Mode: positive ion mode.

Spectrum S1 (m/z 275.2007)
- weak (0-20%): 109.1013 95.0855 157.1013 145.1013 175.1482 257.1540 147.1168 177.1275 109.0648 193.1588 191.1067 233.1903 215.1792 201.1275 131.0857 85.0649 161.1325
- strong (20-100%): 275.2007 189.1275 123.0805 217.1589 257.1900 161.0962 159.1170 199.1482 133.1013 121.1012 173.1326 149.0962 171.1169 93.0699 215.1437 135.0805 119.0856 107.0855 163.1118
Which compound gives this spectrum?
The ion is C18H27O2+. Confidence 1.00. tR 9.8 min.
Peak assignments: m/z 85.0649 C5H9O+; m/z 93.0699 C7H9+; m/z 95.0855 C7H11+; m/z 107.0855 C8H11+; m/z 109.0648 C7H9O+; m/z 109.1013 C8H13+; m/z 119.0856 C9H11+; m/z 131.0857 C10H11+; m/z 133.1013 C10H13+; m/z 135.0805 C9H11O+; m/z 145.1013 C11H13+; m/z 147.1168 C11H15+; m/z 149.0962 C10H13O+; m/z 157.1013 C12H13+; m/z 159.1170 C12H15+; m/z 161.0962 C11H13O+; m/z 161.1325 C12H17+; m/z 163.1118 C11H15O+; m/z 171.1169 C13H15+; m/z 173.1326 C13H17+; m/z 175.1482 C13H19+; m/z 177.1275 C12H17O+ loss of C6H10O; m/z 189.1275 C13H17O+ loss of C5H10O; m/z 191.1067 C12H15O2+ loss of C6H12; m/z 193.1588 C13H21O+ loss of C5H6O; m/z 199.1482 C15H19+ loss of C3H8O2; m/z 201.1275 C14H17O+ loss of C4H10O; m/z 215.1437 C15H19O+ loss of C3H8O; m/z 215.1792 C16H23+ loss of C2H4O2; m/z 217.1589 C15H21O+ loss of C3H6O; m/z 233.1903 C16H25O+ loss of C2H2O; m/z 257.1900 C18H25O+ loss of H2O; m/z 275.2007 precursor

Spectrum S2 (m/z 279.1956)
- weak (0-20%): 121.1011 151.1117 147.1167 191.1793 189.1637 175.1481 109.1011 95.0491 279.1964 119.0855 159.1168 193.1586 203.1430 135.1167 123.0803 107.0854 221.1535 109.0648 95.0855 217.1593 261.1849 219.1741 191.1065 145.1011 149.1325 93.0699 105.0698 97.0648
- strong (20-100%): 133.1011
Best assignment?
The ion is C17H27O3+. Confidence 1.00. tR 9.8 min.
Peak assignments: m/z 95.0491 C6H7O+; m/z 95.0855 C7H11+; m/z 107.0854 C8H11+; m/z 109.0648 C7H9O+; m/z 109.1011 C8H13+; m/z 119.0855 C9H11+; m/z 133.1011 C10H13+; m/z 135.1167 C10H15+; m/z 147.1167 C11H15+; m/z 151.1117 C10H15O+; m/z 159.1168 C12H15+; m/z 175.1481 C13H19+; m/z 189.1637 C14H21+ loss of C3H6O3; m/z 191.1793 C14H23+ loss of C3H4O3; m/z 193.1586 C13H21O+ loss of C4H6O2; m/z 203.1430 C14H19O+ loss of C3H8O2; m/z 217.1593 C15H21O+ loss of C2H6O2; m/z 221.1535 C14H21O2+ loss of C3H6O; m/z 261.1849 C17H25O2+ loss of H2O; m/z 279.1964 precursor

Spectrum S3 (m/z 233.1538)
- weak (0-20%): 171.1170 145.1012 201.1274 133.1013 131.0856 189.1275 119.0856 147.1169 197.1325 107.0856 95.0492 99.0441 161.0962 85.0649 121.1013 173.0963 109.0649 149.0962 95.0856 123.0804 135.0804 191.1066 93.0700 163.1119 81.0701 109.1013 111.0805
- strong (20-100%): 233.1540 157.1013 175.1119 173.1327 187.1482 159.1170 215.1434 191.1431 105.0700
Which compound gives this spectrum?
The ion is C15H21O2+. Confidence 1.00. tR 9.8 min.
Peak assignments: m/z 81.0701 C6H9+; m/z 85.0649 C5H9O+; m/z 93.0700 C7H9+; m/z 95.0492 C6H7O+; m/z 95.0856 C7H11+; m/z 99.0441 C5H7O2+; m/z 105.0700 C8H9+; m/z 107.0856 C8H11+; m/z 109.0649 C7H9O+; m/z 109.1013 C8H13+; m/z 111.0805 C7H11O+; m/z 119.0856 C9H11+; m/z 131.0856 C10H11+; m/z 133.1013 C10H13+; m/z 135.0804 C9H11O+ loss of C6H10O; m/z 145.1012 C11H13+ loss of C4H8O2; m/z 147.1169 C11H15+ loss of C4H6O2; m/z 149.0962 C10H13O+ loss of C5H8O; m/z 157.1013 C12H13+ loss of C3H8O2; m/z 159.1170 C12H15+ loss of C3H6O2; m/z 161.0962 C11H13O+ loss of C4H8O; m/z 163.1119 C11H15O+ loss of C4H6O; m/z 171.1170 C13H15+ loss of C2H6O2; m/z 173.0963 C12H13O+ loss of C3H8O; m/z 173.1327 C13H17+ loss of C2H4O2; m/z 175.1119 C12H15O+ loss of C3H6O; m/z 187.1482 C14H19+ loss of CH2O2; m/z 189.1275 C13H17O+ loss of C2H4O; m/z 191.1066 C12H15O2+ loss of C3H6; m/z 191.1431 C13H19O+ loss of C2H2O; m/z 197.1325 C15H17+ loss of 2 H2O; m/z 201.1274 C14H17O+ loss of CH4O; m/z 215.1434 C15H19O+ loss of H2O; m/z 233.1540 precursor

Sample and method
Source given for the study: environmental samples
Instrument: Q Exactive
Study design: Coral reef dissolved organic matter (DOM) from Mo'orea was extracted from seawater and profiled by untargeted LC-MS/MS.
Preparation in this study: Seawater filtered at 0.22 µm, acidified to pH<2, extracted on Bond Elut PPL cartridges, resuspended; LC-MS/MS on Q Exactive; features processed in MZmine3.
This injection: method: Q Exactive LC-MS/MS, PPL extract; setting: coral reef, Mo'orea; material: seawater DOM (PPL extract)
Data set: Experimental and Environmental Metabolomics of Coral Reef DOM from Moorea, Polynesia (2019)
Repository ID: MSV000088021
